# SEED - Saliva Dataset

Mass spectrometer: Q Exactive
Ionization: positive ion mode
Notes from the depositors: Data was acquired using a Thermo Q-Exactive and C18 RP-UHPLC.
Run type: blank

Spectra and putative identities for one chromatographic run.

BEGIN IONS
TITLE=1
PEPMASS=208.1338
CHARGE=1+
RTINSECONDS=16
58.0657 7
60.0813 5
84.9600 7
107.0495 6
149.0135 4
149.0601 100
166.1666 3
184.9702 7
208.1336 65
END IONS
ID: Ion formula C12H18NO2+; adduct and structure open.
Fragment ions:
m/z 208.1336 precursor
m/z 149.0601 C9H9O2+
m/z 107.0495 C7H7O+
m/z 60.0813 C3H10N+
m/z 58.0657 C3H8N+

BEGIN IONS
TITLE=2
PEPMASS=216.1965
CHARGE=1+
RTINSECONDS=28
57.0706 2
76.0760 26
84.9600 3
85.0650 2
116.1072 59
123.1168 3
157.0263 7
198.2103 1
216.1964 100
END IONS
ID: Ion C12H26NO2+, likely [M+H]+ of C12H25NO2; structure open.
Candidates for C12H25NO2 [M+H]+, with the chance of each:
1-(2-hydroxypropyl)-2,2,6,6-tetramethylpiperidin-4-ol, CC(O)CN1C(C)(C)CC(O)CC1(C)C 0.30
1-(3-hydroxypropyl)-2,2,6,6-tetramethylpiperidin-4-ol, CC1(C)CC(O)CC(C)(C)N1CCCO (in silico) 0.08
1-(2-methoxyethyl)-2,2,6,6-tetramethylpiperidin-4-ol, COCCN1C(C)(C)CC(O)CC1(C)C 0.04
not listed 0.58
Fragment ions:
m/z 216.1964 precursor
m/z 123.1168 C9H15+
m/z 116.1072 C6H14NO+
m/z 76.0760 C3H10NO+
m/z 57.0706 C4H9+

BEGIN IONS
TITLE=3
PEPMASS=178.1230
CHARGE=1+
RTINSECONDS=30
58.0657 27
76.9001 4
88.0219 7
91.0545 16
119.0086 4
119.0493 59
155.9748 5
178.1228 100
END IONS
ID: Ion formula C11H16NO+; adduct and structure open.
Candidates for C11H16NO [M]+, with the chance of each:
(3-formylphenyl)methyl-trimethylazanium, C[N+](C)(C)Cc1cccc(C=O)c1 0.18
(2-formylphenyl)methyl-trimethylazanium, C[N+](C)(C)Cc1ccccc1C=O 0.18
trimethyl(phenacyl)azanium, C[N+](C)(C)CC(=O)c1ccccc1 0.16
(4-formylphenyl)methyl-trimethylazanium, C[N+](C)(C)Cc1ccc(C=O)cc1 0.04
not listed 0.44
Fragment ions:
m/z 178.1228 precursor
m/z 119.0493 C8H7O+
m/z 91.0545 C7H7+
m/z 58.0657 C3H8N+

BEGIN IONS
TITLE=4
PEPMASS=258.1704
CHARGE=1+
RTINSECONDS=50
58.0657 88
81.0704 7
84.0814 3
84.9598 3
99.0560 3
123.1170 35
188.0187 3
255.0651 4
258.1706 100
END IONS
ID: Ion C13H24NO4+, likely [M+H]+ of C13H23NO4; structure open.
Candidates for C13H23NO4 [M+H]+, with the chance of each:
4-oxo-4-(2,2,6,6-tetramethylpiperidin-4-yl)oxybutanoic acid, CC1(C)CC(OC(=O)CCC(=O)O)CC(C)(C)N1 0.39
COC(=O)CC(=O)OC1CC(C)(C)NC(C)(C)C1 0.07
not listed 0.54
Fragment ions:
m/z 258.1706 precursor
m/z 123.1170 C9H15+
m/z 81.0704 C6H9+
m/z 58.0657 C3H8N+

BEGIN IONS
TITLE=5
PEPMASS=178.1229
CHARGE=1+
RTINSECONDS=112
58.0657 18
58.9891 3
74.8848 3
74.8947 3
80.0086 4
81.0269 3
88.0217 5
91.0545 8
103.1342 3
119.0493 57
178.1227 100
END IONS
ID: Ion formula C11H16NO+; adduct and structure open.
Candidates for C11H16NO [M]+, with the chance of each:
(3-formylphenyl)methyl-trimethylazanium, C[N+](C)(C)Cc1cccc(C=O)c1 0.29
(2-formylphenyl)methyl-trimethylazanium, C[N+](C)(C)Cc1ccccc1C=O 0.27
trimethyl(phenacyl)azanium, C[N+](C)(C)CC(=O)c1ccccc1 0.16
(4-formylphenyl)methyl-trimethylazanium, C[N+](C)(C)Cc1ccc(C=O)cc1 0.04
not listed 0.24
Fragment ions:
m/z 178.1227 precursor
m/z 119.0493 C8H7O+
m/z 91.0545 C7H7+
m/z 58.0657 C3H8N+

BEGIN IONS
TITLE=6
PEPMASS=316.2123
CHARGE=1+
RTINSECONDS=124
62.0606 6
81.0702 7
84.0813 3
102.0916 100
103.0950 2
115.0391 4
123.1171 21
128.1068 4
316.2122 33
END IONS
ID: Ion C16H30NO5+, likely [M+H]+ of C16H29NO5; structure open. Class: Fatty Acyls.
Candidates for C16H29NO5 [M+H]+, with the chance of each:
COC(=O)CCC(=O)OCCN1C(C)(C)CC(O)CC1(C)C 0.11
CC1(C)CC(OC(=O)CCCC(=O)O)CC(C)(C)N1CCO (in silico) 0.03
COC(=O)CCC(=O)OC1CC(C)(C)N(CCO)C(C)(C)C1 (in silico) 0.03
not listed 0.83
Fragment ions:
m/z 316.2122 precursor
m/z 123.1171 C9H15+
m/z 102.0916 C5H12NO+
m/z 81.0702 C6H9+
m/z 62.0606 C2H8NO+

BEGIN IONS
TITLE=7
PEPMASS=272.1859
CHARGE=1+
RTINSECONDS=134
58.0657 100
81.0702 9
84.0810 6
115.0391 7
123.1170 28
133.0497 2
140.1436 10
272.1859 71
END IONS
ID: Ion formula C14H26NO4+; adduct and structure open. Class: Fatty Acyls.
Fragment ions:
m/z 272.1859 precursor
m/z 140.1436 C9H18N+
m/z 123.1170 C9H15+
m/z 115.0391 C5H7O3+
m/z 84.0810 C5H10N+
m/z 81.0702 C6H9+
m/z 58.0657 C3H8N+

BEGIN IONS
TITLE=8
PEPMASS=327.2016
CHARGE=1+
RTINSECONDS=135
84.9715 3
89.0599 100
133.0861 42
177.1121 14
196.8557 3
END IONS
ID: C14H30O8, seen as [M+H]+; assigned to heptaethylene glycol, OCCOCCOCCOCCOCCOCCOCCO.
Candidates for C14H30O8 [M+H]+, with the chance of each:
heptaethylene glycol, OCCOCCOCCOCCOCCOCCOCCO 0.97
not listed 0.03
Fragment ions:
m/z 177.1121 C8H17O4+
m/z 133.0861 C6H13O3+
m/z 89.0599 C4H9O2+

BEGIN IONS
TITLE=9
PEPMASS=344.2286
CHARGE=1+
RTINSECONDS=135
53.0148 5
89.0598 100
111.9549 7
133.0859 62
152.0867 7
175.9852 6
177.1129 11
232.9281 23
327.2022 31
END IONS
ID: C14H30O8, seen as [M+NH4]+; assigned to heptaethylene glycol, OCCOCCOCCOCCOCCOCCOCCO.
Candidates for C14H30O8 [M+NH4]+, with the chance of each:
heptaethylene glycol, OCCOCCOCCOCCOCCOCCOCCO 0.93
not listed 0.07
Fragment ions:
m/z 327.2022 C14H31O8+
m/z 177.1129 C8H17O4+
m/z 133.0859 C6H13O3+
m/z 89.0598 C4H9O2+

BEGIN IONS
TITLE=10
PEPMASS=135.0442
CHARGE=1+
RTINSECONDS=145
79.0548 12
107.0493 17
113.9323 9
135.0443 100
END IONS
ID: Ion C8H7O2+, likely [M+H]+ of C8H6O2; structure open.
Candidates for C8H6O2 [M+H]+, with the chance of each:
Phthalaldehyde, O=Cc1ccccc1C=O 0.41
Isophthalaldehyde, O=Cc1cccc(C=O)c1 0.03
Terephthalaldehyde, O=Cc1ccc(C=O)cc1 0.03
not listed 0.53
Fragment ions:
m/z 135.0443 precursor
m/z 107.0493 C7H7O+
m/z 79.0548 C6H7+

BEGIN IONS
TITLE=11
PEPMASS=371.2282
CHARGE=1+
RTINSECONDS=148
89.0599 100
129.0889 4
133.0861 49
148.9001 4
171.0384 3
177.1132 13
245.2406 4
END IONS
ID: C16H34O9, seen as [M+H]+; assigned to Octaethylene glycol, OCCOCCOCCOCCOCCOCCOCCOCCO. Class: Organooxygen compounds.
Candidates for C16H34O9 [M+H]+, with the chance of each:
Octaethylene glycol, OCCOCCOCCOCCOCCOCCOCCOCCO 0.91
not listed 0.09
Fragment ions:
m/z 177.1132 C8H17O4+
m/z 133.0861 C6H13O3+
m/z 89.0599 C4H9O2+

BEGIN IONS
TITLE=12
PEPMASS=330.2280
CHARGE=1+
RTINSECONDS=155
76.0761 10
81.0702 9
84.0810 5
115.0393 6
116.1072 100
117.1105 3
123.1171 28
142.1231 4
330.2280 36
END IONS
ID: Ion C17H32NO5+, likely [M+H]+ of C17H31NO5; structure open. Class: Fatty Acyls.
Candidates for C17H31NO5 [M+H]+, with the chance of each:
COCCN1C(C)(C)CC(OC(=O)CCCC(=O)O)CC1(C)C (in silico) 0.09
COCCN1C(C)(C)CC(OC(=O)CCC(=O)OC)CC1(C)C (in silico) 0.06
not listed 0.85
Fragment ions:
m/z 330.2280 precursor
m/z 142.1231 C8H16NO+
m/z 123.1171 C9H15+
m/z 116.1072 C6H14NO+
m/z 115.0393 C5H7O3+
m/z 84.0810 C5H10N+
m/z 81.0702 C6H9+
m/z 76.0761 C3H10NO+

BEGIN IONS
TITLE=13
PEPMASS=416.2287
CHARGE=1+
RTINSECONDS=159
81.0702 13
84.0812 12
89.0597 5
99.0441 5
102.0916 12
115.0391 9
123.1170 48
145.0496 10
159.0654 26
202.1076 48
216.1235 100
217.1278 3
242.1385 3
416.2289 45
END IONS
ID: Ion C20H34NO8+, likely [M+H]+ of C20H33NO8; structure open.
Fragment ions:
m/z 416.2289 precursor
m/z 216.1235 C10H18NO4+
m/z 202.1076 C9H16NO4+
m/z 159.0654 C7H11O4+
m/z 145.0496 C6H9O4+
m/z 123.1170 C9H15+
m/z 115.0391 C5H7O3+
m/z 102.0916 C5H12NO+
m/z 99.0441 C5H7O2+
m/z 89.0597 C4H9O2+
m/z 84.0812 C5H10N+
m/z 81.0702 C6H9+

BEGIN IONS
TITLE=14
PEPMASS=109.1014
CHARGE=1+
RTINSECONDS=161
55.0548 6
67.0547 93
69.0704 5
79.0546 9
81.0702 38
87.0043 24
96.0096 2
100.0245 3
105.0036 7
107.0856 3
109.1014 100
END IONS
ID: Ion formula C8H13+; adduct and structure open. Possibly formed in the source.
Fragment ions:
m/z 109.1014 precursor
m/z 81.0702 C6H9+
m/z 79.0546 C6H7+
m/z 69.0704 C5H9+
m/z 67.0547 C5H7+
m/z 55.0548 C4H7+

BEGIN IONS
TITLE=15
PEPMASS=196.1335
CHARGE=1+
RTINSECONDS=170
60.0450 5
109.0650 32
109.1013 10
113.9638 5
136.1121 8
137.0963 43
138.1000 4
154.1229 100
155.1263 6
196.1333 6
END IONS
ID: Ion formula C11H18NO2+; adduct and structure open.
Fragment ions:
m/z 196.1333 precursor
m/z 154.1229 C9H16NO+
m/z 137.0963 C9H13O+
m/z 136.1121 C9H14N+
m/z 109.1013 C8H13+
m/z 109.0650 C7H9O+
m/z 60.0450 C2H6NO+

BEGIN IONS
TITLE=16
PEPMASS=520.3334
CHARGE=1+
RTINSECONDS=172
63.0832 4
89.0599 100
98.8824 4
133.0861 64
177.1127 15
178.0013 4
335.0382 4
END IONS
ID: C22H46O12, seen as [M+NH4]+; assigned to undecaethylene glycol, OCCOCCOCCOCCOCCOCCOCCOCCOCCOCCOCCO. Class: Organooxygen compounds.
Candidates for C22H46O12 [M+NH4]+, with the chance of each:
undecaethylene glycol, OCCOCCOCCOCCOCCOCCOCCOCCOCCOCCOCCO 0.94
not listed 0.06
Fragment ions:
m/z 177.1127 C8H17O4+
m/z 133.0861 C6H13O3+
m/z 89.0599 C4H9O2+

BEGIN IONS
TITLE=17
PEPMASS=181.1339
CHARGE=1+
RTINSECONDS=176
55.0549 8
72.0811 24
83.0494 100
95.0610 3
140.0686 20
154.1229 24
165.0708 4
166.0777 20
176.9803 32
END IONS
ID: Ion formula C10H17N2O+; adduct and structure open.
Fragment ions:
m/z 154.1229 C9H16NO+
m/z 83.0494 C5H7O+
m/z 72.0811 C4H10N+
m/z 55.0549 C4H7+

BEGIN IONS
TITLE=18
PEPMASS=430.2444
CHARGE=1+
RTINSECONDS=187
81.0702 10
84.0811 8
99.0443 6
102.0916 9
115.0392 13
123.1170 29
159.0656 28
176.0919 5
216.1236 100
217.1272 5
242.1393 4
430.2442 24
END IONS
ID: Ion formula C21H36NO8+; adduct and structure open.
Fragment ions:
m/z 430.2442 precursor
m/z 242.1393 C12H20NO4+
m/z 216.1236 C10H18NO4+
m/z 176.0919 C7H14NO4+
m/z 159.0656 C7H11O4+
m/z 123.1170 C9H15+
m/z 115.0392 C5H7O3+
m/z 102.0916 C5H12NO+
m/z 99.0443 C5H7O2+
m/z 84.0811 C5H10N+
m/z 81.0702 C6H9+

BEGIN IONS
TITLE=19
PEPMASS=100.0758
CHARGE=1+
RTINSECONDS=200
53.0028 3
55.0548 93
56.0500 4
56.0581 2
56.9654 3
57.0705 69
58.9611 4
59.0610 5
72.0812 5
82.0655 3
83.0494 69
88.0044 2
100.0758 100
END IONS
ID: Ion formula C5H10NO+; adduct and structure open.
Fragment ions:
m/z 100.0758 precursor
m/z 83.0494 C5H7O+
m/z 72.0812 C4H10N+
m/z 57.0705 C4H9+
m/z 56.0500 C3H6N+
m/z 55.0548 C4H7+

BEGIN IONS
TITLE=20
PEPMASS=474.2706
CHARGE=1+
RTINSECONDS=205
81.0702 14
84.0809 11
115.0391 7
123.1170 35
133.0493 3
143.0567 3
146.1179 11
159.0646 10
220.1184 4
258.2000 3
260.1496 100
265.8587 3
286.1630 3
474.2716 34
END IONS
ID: Ion formula C23H40NO9+; adduct and structure open.
Fragment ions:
m/z 474.2716 precursor
m/z 260.1496 C12H22NO5+
m/z 159.0646 C7H11O4+
m/z 146.1179 C7H16NO2+
m/z 123.1170 C9H15+
m/z 115.0391 C5H7O3+
m/z 84.0809 C5H10N+
m/z 81.0702 C6H9+

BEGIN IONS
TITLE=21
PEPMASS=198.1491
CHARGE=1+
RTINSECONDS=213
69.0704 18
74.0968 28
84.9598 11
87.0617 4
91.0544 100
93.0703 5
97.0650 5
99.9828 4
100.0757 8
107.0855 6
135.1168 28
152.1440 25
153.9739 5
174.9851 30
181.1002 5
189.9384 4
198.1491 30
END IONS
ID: Ion formula C11H20NO2+; adduct and structure open.
Fragment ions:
m/z 198.1491 precursor
m/z 152.1440 C10H18N+
m/z 135.1168 C10H15+
m/z 107.0855 C8H11+
m/z 100.0757 C5H10NO+
m/z 97.0650 C6H9O+
m/z 93.0703 C7H9+
m/z 91.0544 C7H7+
m/z 74.0968 C4H12N+
m/z 69.0704 C5H9+

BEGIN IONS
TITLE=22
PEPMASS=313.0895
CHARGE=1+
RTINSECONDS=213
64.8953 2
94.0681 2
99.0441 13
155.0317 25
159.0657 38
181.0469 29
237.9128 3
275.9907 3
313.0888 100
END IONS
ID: Ion C12H18NaO8+, likely [M+Na]+ of C12H18O8; structure open.
Candidates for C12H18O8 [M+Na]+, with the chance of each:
COC(=O)CCC(=O)OCCOC(=O)CCC(=O)OC 0.17
2-(2-acetyloxypropanoyloxy)ethyl 2-acetyloxypropanoate, CC(=O)OC(C)C(=O)OCCOC(=O)C(C)OC(C)=O 0.11
2,3-diacetyloxypropyl 2-acetyloxypropanoate, CC(=O)OCC(COC(=O)C(C)OC(C)=O)OC(C)=O 0.10
2-(3-acetyloxypropanoyloxy)ethyl 3-acetyloxypropanoate, CC(=O)OCCC(=O)OCCOC(=O)CCOC(C)=O 0.09
not listed 0.53
Fragment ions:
m/z 313.0888 precursor
m/z 181.0469 C7H10NaO4+
m/z 159.0657 C7H11O4+
m/z 155.0317 C5H8NaO4+
m/z 99.0441 C5H7O2+

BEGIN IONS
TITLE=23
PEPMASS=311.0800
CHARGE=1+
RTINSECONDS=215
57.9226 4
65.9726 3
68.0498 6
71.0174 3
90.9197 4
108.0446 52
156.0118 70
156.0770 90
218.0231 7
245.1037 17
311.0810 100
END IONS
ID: [M+H]+, C12H14N4O4S, O(C)c1cc(NS(=O)(=O)c2ccc(N)cc2)nc(OC)n1, Sulfadimethoxine [level 2]. (Benzenoids / Benzene and substituted derivatives).
Fragment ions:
m/z 311.0810 precursor
m/z 245.1037 C12H13N4O2+
m/z 218.0231 C6H8N3O4S+
m/z 156.0770 C6H10N3O2+
m/z 156.0118 C6H6NO2S+
m/z 108.0446 C6H6NO+

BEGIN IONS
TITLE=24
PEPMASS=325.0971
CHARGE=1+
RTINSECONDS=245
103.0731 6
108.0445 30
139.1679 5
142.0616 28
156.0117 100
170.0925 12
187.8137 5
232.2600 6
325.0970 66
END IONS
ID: Ion C13H17N4O4S+, likely [M+H]+ of C13H16N4O4S; structure open. Class: Benzene and substituted derivatives.
Candidates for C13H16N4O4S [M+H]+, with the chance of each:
CCOc1nc(NS(=O)(=O)c2ccc(N)cc2)cc(OC)n1 (in silico) 0.09
CCOc1cc(NS(=O)(=O)c2ccc(N)cc2)nc(OC)n1 (in silico) 0.05
CCOc1cc(OC)nc(NS(=O)(=O)c2ccc(N)cc2)n1 (in silico) 0.03
not listed 0.83
Fragment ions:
m/z 325.0970 precursor
m/z 170.0925 C7H12N3O2+
m/z 156.0117 C6H6NO2S+
m/z 142.0616 C5H8N3O2+
m/z 108.0445 C6H6NO+

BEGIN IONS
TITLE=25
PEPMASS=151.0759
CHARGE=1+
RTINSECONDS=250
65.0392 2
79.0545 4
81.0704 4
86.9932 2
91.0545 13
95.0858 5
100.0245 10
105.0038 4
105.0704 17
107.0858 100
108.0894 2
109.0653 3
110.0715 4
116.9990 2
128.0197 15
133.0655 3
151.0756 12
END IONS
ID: Ion C9H11O2+, likely [M+H]+ of C9H10O2; structure open.
Candidates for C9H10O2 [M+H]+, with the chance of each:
3,4-Dimethylbenzoic acid, Cc1ccc(C(=O)O)cc1C 0.22
Hydrocinnamic acid, O=C(O)CCc1ccccc1 0.09
3,5-dimethylbenzoic acid, Cc1cc(C)cc(C(=O)O)c1 0.08
2,3-dimethylbenzoic acid, Cc1cccc(C(=O)O)c1C 0.07
2,4-dimethylbenzoic acid, Cc1ccc(C(=O)O)c(C)c1 0.05
not listed 0.49
Fragment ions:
m/z 151.0756 precursor
m/z 107.0858 C8H11+
m/z 105.0704 C8H9+
m/z 95.0858 C7H11+
m/z 91.0545 C7H7+

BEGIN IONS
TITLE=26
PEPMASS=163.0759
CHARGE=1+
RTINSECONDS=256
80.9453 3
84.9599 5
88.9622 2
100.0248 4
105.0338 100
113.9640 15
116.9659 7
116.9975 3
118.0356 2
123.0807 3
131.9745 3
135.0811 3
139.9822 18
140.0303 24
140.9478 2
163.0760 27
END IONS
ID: Ion formula C10H11O2+; adduct and structure open.
Candidates, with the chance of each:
3-hydroxypropyl benzoate, O=C(OCCCO)c1ccccc1 as [M+H-H2O]+ 0.05
Benzoylacetone, CC(=O)CC(=O)c1ccccc1 as [M+H]+ 0.05
Allyl benzoate, C=CCOC(=O)c1ccccc1 as [M+H]+ 0.04
not listed 0.86
Fragment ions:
m/z 163.0760 precursor
m/z 105.0338 C7H5O+

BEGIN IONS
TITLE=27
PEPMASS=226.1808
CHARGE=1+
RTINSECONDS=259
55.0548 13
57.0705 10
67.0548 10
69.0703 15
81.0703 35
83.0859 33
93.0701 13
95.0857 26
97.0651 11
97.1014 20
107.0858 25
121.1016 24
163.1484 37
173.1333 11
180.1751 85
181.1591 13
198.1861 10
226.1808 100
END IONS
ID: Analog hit: FA 13:1;O2 | [M+H-H2O]+ | delta -0.9840 | +HN -O. Ion formula C13H24NO2+. Probably O replaced by NH (such as acid to amide); the site is not known. The formula is firmer than the structure.
Fragment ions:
m/z 226.1808 precursor
m/z 181.1591 C12H21O+
m/z 180.1751 C12H22N+
m/z 163.1484 C12H19+
m/z 121.1016 C9H13+
m/z 107.0858 C8H11+
m/z 97.1014 C7H13+
m/z 97.0651 C6H9O+
m/z 95.0857 C7H11+
m/z 93.0701 C7H9+
m/z 83.0859 C6H11+
m/z 81.0703 C6H9+
m/z 69.0703 C5H9+
m/z 67.0548 C5H7+
m/z 57.0705 C4H9+
m/z 55.0548 C4H7+

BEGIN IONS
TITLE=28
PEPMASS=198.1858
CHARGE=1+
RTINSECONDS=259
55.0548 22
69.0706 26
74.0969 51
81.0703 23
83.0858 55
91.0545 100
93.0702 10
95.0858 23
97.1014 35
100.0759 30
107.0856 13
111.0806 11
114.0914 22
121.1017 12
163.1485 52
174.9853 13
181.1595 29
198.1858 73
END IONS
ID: Ion formula C12H24NO+; adduct and structure open. Class: Fatty Acyls.
Fragment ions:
m/z 198.1858 precursor
m/z 181.1595 C12H21O+
m/z 163.1485 C12H19+
m/z 121.1017 C9H13+
m/z 114.0914 C6H12NO+
m/z 111.0806 C7H11O+
m/z 107.0856 C8H11+
m/z 100.0759 C5H10NO+
m/z 97.1014 C7H13+
m/z 95.0858 C7H11+
m/z 93.0702 C7H9+
m/z 91.0545 C7H7+
m/z 83.0858 C6H11+
m/z 81.0703 C6H9+
m/z 74.0969 C4H12N+
m/z 69.0706 C5H9+
m/z 55.0548 C4H7+

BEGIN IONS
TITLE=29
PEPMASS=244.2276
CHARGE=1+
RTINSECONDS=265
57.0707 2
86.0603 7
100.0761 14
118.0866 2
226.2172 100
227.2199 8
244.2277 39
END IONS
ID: Ion C14H30NO2+, likely [M+H]+ of C14H29NO2; structure open.
Fragment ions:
m/z 244.2277 precursor
m/z 226.2172 C14H28NO+
m/z 100.0761 C5H10NO+
m/z 86.0603 C4H8NO+
